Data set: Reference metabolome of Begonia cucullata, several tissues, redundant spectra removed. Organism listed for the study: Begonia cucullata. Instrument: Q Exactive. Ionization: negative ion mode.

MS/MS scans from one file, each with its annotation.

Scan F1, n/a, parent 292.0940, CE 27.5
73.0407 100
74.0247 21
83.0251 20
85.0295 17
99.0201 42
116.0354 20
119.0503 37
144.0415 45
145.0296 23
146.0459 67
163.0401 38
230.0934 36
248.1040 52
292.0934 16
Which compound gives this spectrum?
Ion C13H14N3O5-, likely [M-H]- of C13H15N3O5; structure open. Class: Carboxylic acids and derivatives.
Peaks:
  292.0934: C13H14N3O5- (precursor)
  248.1040: C12H14N3O3- (CO2 lost)
  230.0934: C12H12N3O2- (CH2O3 lost)
  163.0401: C9H7O3-
  146.0459: C5H8NO4-
  145.0296: C9H5O2-
  144.0415: C4H6N3O3-
  119.0503: C8H7O-
  116.0354: C4H6NO3-
  99.0201: C3H3N2O2-
  85.0295: C4H5O2-
  83.0251: C3H3N2O-
  74.0247: C2H4NO2-
  73.0407: C2H5N2O-

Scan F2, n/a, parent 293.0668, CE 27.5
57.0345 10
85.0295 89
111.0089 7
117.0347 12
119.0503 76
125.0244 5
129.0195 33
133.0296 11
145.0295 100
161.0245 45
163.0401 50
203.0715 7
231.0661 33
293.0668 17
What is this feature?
Ion C14H13O7-, likely [M-H]- of C14H14O7; structure open. Class: Cinnamic acids and derivatives.
Peaks:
  293.0668: C14H13O7- (precursor)
  231.0661: C13H11O4- (CH2O3 lost)
  203.0715: C12H11O3- (C2H2O4 lost)
  163.0401: C9H7O3-
  161.0245: C9H5O3-
  145.0295: C9H5O2-
  133.0296: C8H5O2-
  129.0195: C5H5O4-
  125.0244: C6H5O3-
  119.0503: C8H7O-
  117.0347: C8H5O-
  111.0089: C5H3O3-
  85.0295: C4H5O2-
  57.0345: C3H5O-

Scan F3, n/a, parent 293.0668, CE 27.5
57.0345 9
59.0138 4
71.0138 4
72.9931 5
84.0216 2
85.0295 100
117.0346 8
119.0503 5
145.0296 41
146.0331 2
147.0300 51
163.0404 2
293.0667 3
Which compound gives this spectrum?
Ion formula C14H13O7-; adduct and structure open.
Peaks:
  293.0667: C14H13O7- (precursor)
  147.0300: C5H7O5-
  145.0296: C9H5O2-
  119.0503: C8H7O-
  117.0346: C8H5O-
  85.0295: C4H5O2-
  72.9931: C2HO3-
  71.0138: C3H3O2-
  57.0345: C3H5O-
